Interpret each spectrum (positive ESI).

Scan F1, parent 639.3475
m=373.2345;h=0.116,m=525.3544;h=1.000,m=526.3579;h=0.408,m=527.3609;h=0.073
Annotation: No confident match or formula. Elutes at 9.8 min.

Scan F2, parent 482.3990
m=60.0450;h=0.570 C2H6NO+,m=69.0705;h=0.362 C5H9+,m=81.0704;h=0.436 C6H9+,m=83.0860;h=0.212 C6H11+,m=93.0703;h=0.302 C7H9+,m=95.0859;h=0.617 C7H11+,m=105.0702;h=0.222 C8H9+,m=107.0858;h=0.467 C8H11+,m=109.1014;h=0.665 C8H13+,m=119.0857;h=0.367 C9H11+,m=121.1013;h=0.467,m=123.1169;h=0.313,m=133.1012;h=0.454,m=135.1168;h=0.552,m=145.1011;h=0.243,m=147.1167;h=0.322,m=149.1325;h=0.245,m=159.1167;h=0.357,m=161.1324;h=0.327,m=173.1324;h=0.307,m=175.1480;h=0.290 C13H19+,m=482.4004;h=1.000 C32H52NO2+ precursor
Annotation: Composition C32H52NO2+; not identified further. Elutes at 9.7 min.

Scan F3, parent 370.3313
m=57.0706;h=0.329 C4H9+,m=60.0451;h=0.603 C2H6NO+,m=69.0705;h=0.493 C5H9+,m=79.0548;h=0.315 C6H7+,m=81.0704;h=0.898 C6H9+,m=83.0860;h=0.396 C6H11+,m=88.0398;h=0.712 C3H6NO2+,m=93.0703;h=0.834 C7H9+,m=95.0859;h=0.609 C7H11+,m=97.0652;h=0.256 C6H9O+,m=97.1016;h=0.256 C7H13+,m=107.0858;h=0.340 C8H11+,m=109.1015;h=0.496 C8H13+,m=119.0857;h=0.421 C9H11+,m=121.1013;h=0.609,m=123.1169;h=0.626,m=133.1012;h=0.439,m=149.0961;h=1.000 C10H13O+,m=151.1117;h=0.949 C10H15O+,m=189.1637;h=0.406 C14H21+,m=285.0391;h=0.348,m=310.3100;h=0.356 C20H40NO+ (C2H4O2 lost)
Annotation: Ion C22H44NO3+, likely [M+H]+ of C22H43NO3; structure open. Elutes at 9.6 min.

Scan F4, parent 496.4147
m=60.0451;h=0.465 C2H6NO+,m=69.0705;h=0.150 C5H9+,m=74.0970;h=0.111 C4H12N+,m=81.0704;h=0.246 C6H9+,m=83.0861;h=0.101 C6H11+,m=93.0703;h=0.140 C7H9+,m=95.0859;h=0.258 C7H11+,m=107.0858;h=0.195 C8H11+,m=109.1015;h=0.242 C8H13+,m=119.0857;h=0.148 C9H11+,m=121.1013;h=0.191,m=123.1170;h=0.145,m=133.1012;h=0.179,m=135.1168;h=0.234,m=137.1325;h=0.097 C10H17+,m=147.1168;h=0.126,m=149.1324;h=0.099,m=159.1167;h=0.116,m=161.1324;h=0.154,m=163.1480;h=0.101 C12H19+,m=173.1325;h=0.108,m=496.4159;h=1.000 C33H54NO2+ precursor
Annotation: Composition C33H54NO2+; not identified further. Elutes at 9.7 min.

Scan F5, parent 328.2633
m=60.0451;h=0.071 C2H6NO+,m=69.0705;h=0.046 C5H9+,m=83.0860;h=0.041 C6H11+,m=97.1016;h=0.061 C7H13+,m=131.0856;h=0.084,m=143.0855;h=0.060 C11H11+,m=159.1167;h=0.124,m=171.1167;h=0.086,m=173.1324;h=1.000,m=174.1357;h=0.163,m=185.1324;h=0.541,m=186.0994;h=0.052,m=186.1357;h=0.092,m=187.1483;h=0.078 C14H19+,m=199.1480;h=0.103 C15H19+,m=213.1636;h=0.271 C16H21+,m=214.1670;h=0.055,m=227.1793;h=0.044 C17H23+,m=269.2259;h=0.157 C20H29+ (C2H5NO lost),m=270.2293;h=0.041
Annotation: Composition C22H34NO+; not identified further. Likely class: Prenol lipids. Elutes at 9.6 min.

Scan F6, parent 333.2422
m=60.0451;h=0.466,m=69.0705;h=0.285 C5H9+,m=81.0704;h=0.380 C6H9+,m=83.0860;h=0.192 C6H11+,m=93.0703;h=0.146 C7H9+,m=95.0859;h=0.408 C7H11+,m=97.1016;h=0.140 C7H13+,m=107.0858;h=0.244 C8H11+,m=109.1015;h=0.352 C8H13+,m=119.0857;h=0.162 C9H11+,m=121.1013;h=0.208,m=123.1170;h=0.243,m=133.1012;h=0.150,m=135.1169;h=0.139,m=145.1012;h=0.139,m=147.1168;h=0.217,m=149.1325;h=0.209,m=159.1168;h=0.159,m=245.2261;h=0.289 C18H29+ (C3H4O3 lost),m=255.2104;h=0.164 C19H27+ (C2H6O3 lost),m=273.2209;h=1.000 C19H29O+ (C2H4O2 lost),m=274.2243;h=0.256
Annotation: Composition C21H33O3+; not identified further. Elutes at 9.5 min.

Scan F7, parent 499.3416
m=60.0450;h=0.902,m=69.0705;h=0.458 C5H9+,m=74.0970;h=0.387,m=81.0704;h=0.739 C6H9+,m=93.0703;h=0.518 C7H9+,m=95.0859;h=1.000 C7H11+,m=107.0858;h=0.771 C8H11+,m=109.1014;h=0.984 C8H13+,m=119.0857;h=0.615 C9H11+,m=121.1013;h=0.788,m=123.1169;h=0.815,m=133.1012;h=0.815,m=135.1168;h=0.992,m=137.1325;h=0.930 C10H17+,m=145.1011;h=0.423,m=147.1167;h=0.520,m=159.1167;h=0.534,m=161.1324;h=0.471,m=173.1324;h=0.519,m=175.1480;h=0.392 C13H19+,m=191.1792;h=0.451 C14H23+,m=421.3097;h=0.453 C29H41O2+ (C2H6O3 lost)
Annotation: Composition C31H47O5+; not identified further. Elutes at 9.7 min.

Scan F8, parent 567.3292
m=81.0704;h=0.181 C6H9+,m=95.0859;h=0.207 C7H11+,m=105.0702;h=0.232 C8H9+,m=107.0858;h=0.254 C8H11+,m=119.0857;h=0.588 C9H11+,m=133.1012;h=0.578,m=135.1168;h=0.353,m=145.1012;h=0.191,m=147.1168;h=0.188,m=157.1012;h=0.308,m=159.1168;h=0.342,m=161.1324;h=0.380,m=171.1167;h=0.254,m=173.1324;h=0.339,m=175.1480;h=1.000 C13H19+,m=185.1324;h=0.226,m=199.1480;h=0.630 C15H19+,m=201.1274;h=0.182 C14H17O+,m=203.1429;h=0.572 C14H19O+,m=213.1636;h=0.218 C16H21+,m=217.1586;h=0.301 C15H21O+,m=259.1691;h=0.201 C17H23O2+
Annotation: Composition C32H48NaO7+; not identified further. Another ion of the same compound would help confirm this. Elutes at 9.7 min.

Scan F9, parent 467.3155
m=69.0705;h=0.797 C5H9+,m=81.0704;h=0.732 C6H9+,m=93.0703;h=0.497 C7H9+,m=95.0859;h=0.961 C7H11+,m=105.0702;h=0.393 C8H9+,m=107.0858;h=0.801 C8H11+,m=109.1015;h=1.000 C8H13+,m=119.0857;h=0.671 C9H11+,m=121.1013;h=0.944,m=123.1170;h=0.511,m=133.1012;h=0.864,m=135.1168;h=0.775,m=145.1013;h=0.483,m=147.1168;h=0.556,m=149.1324;h=0.376,m=159.1168;h=0.600,m=161.1325;h=0.575,m=171.1168;h=0.408,m=173.1325;h=0.619,m=175.1482;h=0.479 C13H19+,m=187.1480;h=0.451 C14H19+,m=199.1480;h=0.488 C15H19+
Annotation: Composition C30H43O4+; not identified further. Elutes at 9.8 min.

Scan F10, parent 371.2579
m=81.0704;h=0.171 C6H9+,m=93.0703;h=0.180 C7H9+,m=95.0859;h=0.287 C7H11+,m=107.0858;h=0.180 C8H11+,m=109.1015;h=0.180 C8H13+,m=119.0857;h=0.223 C9H11+,m=121.1013;h=0.417,m=131.0856;h=0.199,m=133.1011;h=0.654,m=135.1169;h=0.160,m=143.0855;h=0.151 C11H11+,m=147.1168;h=0.493,m=149.0961;h=0.159 C10H13O+,m=159.1168;h=0.250,m=161.1324;h=0.539,m=173.1324;h=1.000,m=174.1362;h=0.164,m=185.1324;h=0.363,m=197.1326;h=0.154 C15H17+,m=225.1636;h=0.277 C17H21+,m=267.2103;h=0.508 C20H27+,m=307.2416;h=0.522 C23H31+ (CH2O2 + H2O lost)
Annotation: Composition C24H35O3+; not identified further. Elutes at 9.6 min.

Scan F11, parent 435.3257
m=81.0704;h=0.516 C6H9+,m=93.0702;h=0.470 C7H9+,m=95.0859;h=0.812 C7H11+,m=107.0858;h=0.686 C8H11+,m=109.1014;h=0.864 C8H13+,m=119.0857;h=0.650 C9H11+,m=121.1013;h=0.765,m=133.1011;h=0.893,m=135.1168;h=0.812,m=145.1011;h=0.427,m=147.1169;h=0.472,m=159.1167;h=0.568,m=171.1168;h=0.479,m=173.1325;h=0.472,m=181.1009;h=0.466 C14H13+,m=185.1323;h=0.425,m=197.1324;h=0.695 C15H17+,m=199.1480;h=0.433 C15H19+,m=223.1481;h=1.000 C17H19+,m=265.1947;h=0.733 C20H25+,m=381.2782;h=0.683 C26H37O2+ (C4H6 lost),m=435.3251;h=0.814 C30H43O2+ precursor
Annotation: Composition C30H43O2+; not identified further. Elutes at 9.5 min.

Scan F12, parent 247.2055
m=69.0705;h=0.125 C5H9+,m=81.0704;h=0.397 C6H9+,m=83.0860;h=0.092 C6H11+,m=93.0703;h=0.104 C7H9+,m=95.0859;h=0.430 C7H11+,m=97.0652;h=0.150 C6H9O+,m=107.0858;h=0.151 C8H11+,m=109.0651;h=0.530 C7H9O+,m=109.1014;h=0.147 C8H13+,m=111.0808;h=0.169 C7H11O+,m=119.0857;h=0.148 C9H11+,m=121.1013;h=0.121,m=123.0806;h=1.000 C8H11O+,m=124.0854;h=0.132,m=133.1011;h=0.142,m=135.1168;h=0.102,m=137.1325;h=0.917 C10H17+,m=147.1167;h=0.156,m=159.1168;h=0.108,m=189.1636;h=0.111 C14H21+ (C3H6O lost),m=229.1949;h=0.201 C17H25+ (H2O lost),m=247.2054;h=0.870 C17H27O+ precursor
Annotation: Composition C17H27O+; not identified further. Elutes at 9.6 min.

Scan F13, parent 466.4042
m=69.0705;h=0.090 C5H9+,m=81.0704;h=0.151 C6H9+,m=93.0703;h=0.130 C7H9+,m=95.0859;h=0.193 C7H11+,m=107.0858;h=0.146 C8H11+,m=109.1015;h=0.190 C8H13+,m=119.0857;h=0.125 C9H11+,m=121.1013;h=0.141,m=123.1169;h=0.081,m=133.1012;h=0.173,m=135.1169;h=0.161,m=145.1012;h=0.073,m=147.1167;h=0.091,m=159.1168;h=0.121,m=161.1325;h=0.104,m=171.1168;h=0.073,m=173.1326;h=0.123,m=175.1481;h=0.111 C13H19+,m=191.1794;h=0.104 C14H23+,m=199.1480;h=0.191 C15H19+,m=448.3939;h=0.113 C32H50N+ (H2O lost),m=466.4053;h=1.000 C32H52NO+ precursor
Annotation: Ion formula probably C32H52NO+. Elutes at 9.6 min.

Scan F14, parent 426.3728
m=60.0450;h=0.165 C2H6NO+,m=70.0657;h=0.143 C4H8N+,m=81.0704;h=0.121 C6H9+,m=95.0859;h=0.201 C7H11+,m=107.0858;h=0.112 C8H11+,m=109.1014;h=0.155 C8H13+,m=112.0759;h=0.113 C6H10NO+,m=119.0857;h=0.072 C9H11+,m=121.1013;h=0.127,m=123.1170;h=0.072,m=133.1012;h=0.086,m=135.1169;h=0.132,m=147.1169;h=0.077,m=149.1324;h=0.148,m=161.1324;h=0.303,m=163.1481;h=0.180 C12H19+,m=175.1480;h=0.337 C13H19+,m=191.1793;h=1.000 C14H23+,m=192.1829;h=0.159,m=217.1950;h=0.136 C16H25+,m=367.3361;h=0.126 C27H43+ (C2H5NO lost),m=426.3729;h=0.276 C29H48NO+ precursor
Annotation: Ion formula probably C29H48NO+. Elutes at 9.7 min.

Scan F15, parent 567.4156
m=59.0610;h=0.064 C2H7N2+,m=60.0450;h=0.056 C2H6NO+,m=63.0444;h=0.038 C2H7O2+,m=74.0970;h=0.082 C4H12N+,m=81.0704;h=0.058 C6H9+,m=93.0704;h=0.039 C7H9+,m=95.0859;h=0.076 C7H11+,m=107.0858;h=0.062 C8H11+,m=109.1015;h=0.065 C8H13+,m=119.0857;h=0.043 C9H11+,m=121.1013;h=0.069,m=123.1169;h=0.039,m=133.1012;h=0.068,m=135.1168;h=0.054,m=147.1167;h=0.044,m=159.1166;h=0.043,m=173.1324;h=0.045,m=507.3947;h=0.038 C33H51N2O2+ (C2H4O2 lost),m=525.4048;h=0.584 C33H53N2O3+ (C2H2O lost),m=526.4083;h=0.230,m=527.4108;h=0.045,m=567.4158;h=1.000 C35H55N2O4+ precursor
Annotation: Composition C35H55N2O4+; not identified further. Another ion of the same compound would help confirm this. Elutes at 9.5 min.

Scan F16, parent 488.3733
m=57.0706;h=0.227 C4H9+,m=60.0451;h=0.656,m=69.0705;h=0.339 C5H9+,m=74.0970;h=1.000,m=81.0704;h=0.406 C6H9+,m=83.0861;h=0.195 C6H11+,m=93.0703;h=0.311 C7H9+,m=95.0860;h=0.490 C7H11+,m=105.0702;h=0.224 C8H9+,m=107.0859;h=0.401 C8H11+,m=109.1014;h=0.413 C8H13+,m=119.0857;h=0.328 C9H11+,m=121.1014;h=0.398,m=123.1169;h=0.200,m=133.1012;h=0.532,m=135.1169;h=0.318,m=145.1012;h=0.262,m=147.1169;h=0.270,m=159.1168;h=0.290,m=161.1326;h=0.232,m=173.1325;h=0.261,m=175.1483;h=0.216 C13H19+
Annotation: Composition C30H50NO4+; not identified further. Elutes at 9.4 min.

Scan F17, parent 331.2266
m=81.0704;h=0.310 C6H9+,m=93.0703;h=0.322 C7H9+,m=95.0859;h=0.287 C7H11+,m=107.0858;h=0.392 C8H11+,m=109.1014;h=0.298 C8H13+,m=119.0857;h=0.199 C9H11+,m=121.1013;h=0.200,m=123.1169;h=0.218,m=135.1168;h=0.195,m=145.1011;h=0.179,m=147.1168;h=0.213,m=149.0961;h=0.593 C10H13O+,m=161.1324;h=0.365,m=163.1117;h=0.487 C11H15O+,m=173.1324;h=0.175,m=189.1273;h=0.638 C13H17O+,m=197.1324;h=0.258 C15H17+,m=215.1430;h=0.542 C15H19O+,m=253.1948;h=0.728 C19H25+ (C2H6O3 lost),m=271.2053;h=1.000 C19H27O+ (C2H4O2 lost),m=272.2089;h=0.238,m=331.2267;h=0.999 C21H31O3+ precursor
Annotation: Composition C21H31O3+; not identified further. Elutes at 9.5 min.

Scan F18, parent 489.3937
m=60.0450;h=0.203,m=74.0970;h=0.331,m=81.0704;h=0.276 C6H9+,m=93.0703;h=0.222 C7H9+,m=95.0859;h=0.430 C7H11+,m=107.0858;h=0.323 C8H11+,m=109.1014;h=0.319 C8H13+,m=119.0857;h=0.336 C9H11+,m=121.1012;h=0.425,m=133.1012;h=0.599,m=135.1167;h=0.534,m=145.1012;h=0.192,m=147.1168;h=0.247,m=159.1169;h=0.275,m=161.1324;h=0.280,m=173.1324;h=1.000,m=175.1481;h=0.394 C13H19+,m=187.1482;h=0.276 C14H19+,m=189.1635;h=0.206 C14H21+,m=201.1637;h=0.203 C15H21+,m=203.1791;h=0.271 C15H23+,m=231.1743;h=0.188 C16H23O+
Annotation: Composition C31H53O4+; not identified further. Elutes at 9.8 min.

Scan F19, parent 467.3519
m=69.0705;h=0.342 C5H9+,m=81.0704;h=0.457 C6H9+,m=93.0703;h=0.359 C7H9+,m=95.0859;h=0.907 C7H11+,m=99.0808;h=0.262 C6H11O+,m=107.0858;h=0.602 C8H11+,m=109.1014;h=0.935 C8H13+,m=111.0806;h=0.404 C7H11O+,m=119.0856;h=0.448 C9H11+,m=121.1013;h=0.547,m=123.1169;h=0.469,m=133.1011;h=0.797,m=135.1168;h=1.000,m=147.1167;h=0.364,m=149.1325;h=0.389,m=159.1168;h=0.335,m=161.1325;h=0.340,m=173.1324;h=0.327,m=175.1480;h=0.444 C13H19+,m=193.1585;h=0.295 C13H21O+,m=315.2314;h=0.345 C21H31O2+,m=435.3250;h=0.381 C30H43O2+ (CH4O lost)
Annotation: Composition C31H47O3+; not identified further. Likely class: Prenol lipids. Elutes at 9.4 min.

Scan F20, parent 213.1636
m=117.0700;h=0.064 C9H9+ (C7H12 lost),m=129.0699;h=0.487 C10H9+ (C6H12 lost),m=130.0732;h=0.055,m=143.0855;h=0.163 C11H11+ (C5H10 lost),m=157.1012;h=0.042,m=171.1167;h=1.000,m=172.1201;h=0.153,m=213.1635;h=0.631 C16H21+ precursor
Annotation: Composition C16H21+; not identified further. Elutes at 9.6 min.

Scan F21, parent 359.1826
m=81.0704;h=0.126 C6H9+,m=93.0703;h=0.154 C7H9+,m=95.0859;h=0.127 C7H11+,m=97.0652;h=0.153 C6H9O+,m=105.0702;h=0.054 C8H9+,m=107.0858;h=0.199 C8H11+,m=109.0650;h=0.389 C7H9O+,m=109.1014;h=0.083 C8H13+,m=111.0807;h=0.061 C7H11O+,m=119.0857;h=0.055 C9H11+,m=121.0649;h=0.061 C8H9O+,m=121.1013;h=0.094,m=123.0805;h=1.000 C8H11O+,m=123.1167;h=0.068,m=124.0839;h=0.095,m=133.1012;h=0.081,m=135.1168;h=0.439,m=145.1012;h=0.053,m=147.1169;h=0.056,m=187.1482;h=0.063 C14H19+,m=227.1794;h=0.093 C17H23+,m=359.1820;h=0.301 C19H28NaO5+ precursor
Annotation: Composition C19H28NaO5+; not identified further. Another ion of the same compound would help confirm this. Elutes at 9.4 min.

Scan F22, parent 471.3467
m=95.0860;h=0.292 C7H11+,m=107.0858;h=0.314 C8H11+,m=109.1015;h=0.260 C8H13+,m=119.0857;h=0.476 C9H11+,m=121.1013;h=0.267,m=131.0856;h=0.197,m=133.1012;h=0.430,m=135.1168;h=0.293,m=145.1012;h=0.417,m=147.1169;h=0.225,m=159.1168;h=0.557,m=173.1325;h=0.282,m=175.1481;h=0.416 C13H19+,m=179.1066;h=0.558 C11H15O2+,m=187.1482;h=0.277 C14H19+,m=201.1637;h=0.566 C15H21+,m=205.1587;h=0.196 C14H21O+,m=243.1742;h=0.510 C17H23O+,m=247.1691;h=0.548 C16H23O2+,m=435.3251;h=0.194 C30H43O2+ (2 H2O lost),m=453.3359;h=1.000 C30H45O3+ (H2O lost),m=454.3394;h=0.399
Annotation: Composition C30H47O4+; not identified further. Elutes at 9.5 min.

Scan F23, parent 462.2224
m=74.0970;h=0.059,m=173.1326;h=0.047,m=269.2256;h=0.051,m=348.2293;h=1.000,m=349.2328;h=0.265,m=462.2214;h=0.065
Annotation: No confident match or formula. Elutes at 9.6 min.

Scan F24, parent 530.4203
m=60.0450;h=0.557,m=74.0970;h=0.955,m=81.0704;h=0.370 C6H9+,m=93.0703;h=0.271 C7H9+,m=95.0859;h=0.505 C7H11+,m=107.0858;h=0.406 C8H11+,m=109.1014;h=0.514 C8H13+,m=119.0857;h=0.308 C9H11+,m=121.1013;h=0.400,m=123.1169;h=0.353,m=133.1011;h=0.330,m=135.1168;h=0.465,m=147.1168;h=0.269,m=159.1167;h=0.289,m=161.1325;h=0.239,m=173.1324;h=0.318,m=229.1949;h=0.574 C17H25+,m=247.2056;h=0.302 C17H27O+,m=380.2189;h=0.266,m=453.3726;h=0.473 C31H49O2+ (C2H7NO2 lost),m=470.3988;h=1.000 C31H52NO2+ (C2H4O2 lost),m=471.4025;h=0.393
Annotation: Composition C33H56NO4+; not identified further. Elutes at 9.5 min.

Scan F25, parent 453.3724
m=71.0497;h=0.098 C4H7O+,m=81.0704;h=0.157 C6H9+,m=93.0703;h=0.085 C7H9+,m=95.0859;h=0.173 C7H11+,m=105.0701;h=0.111 C8H9+,m=107.0858;h=0.186 C8H11+,m=109.1014;h=0.152 C8H13+,m=119.0856;h=0.266 C9H11+,m=121.1013;h=0.140,m=123.1169;h=0.112,m=133.1011;h=0.145,m=135.1167;h=0.132,m=147.1167;h=0.207,m=159.1167;h=0.091,m=161.1323;h=1.000,m=162.1357;h=0.133,m=163.1482;h=0.110 C12H19+,m=175.1480;h=0.093 C13H19+,m=187.1479;h=0.096 C14H19+,m=201.1636;h=0.086 C15H21+,m=421.3457;h=0.741 C30H45O+ (CH4O lost),m=422.3492;h=0.265
Annotation: Composition C31H49O2+; not identified further. Likely class: Prenol lipids. Elutes at 9.7 min.

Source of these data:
Source given for the study: environmental samples
MS platform: Q Exactive HF
Preparation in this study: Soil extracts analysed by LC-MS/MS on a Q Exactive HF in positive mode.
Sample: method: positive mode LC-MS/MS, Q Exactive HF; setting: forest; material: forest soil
Data set: Tuebingen Forest Soil Meta-Metabolome
Accession: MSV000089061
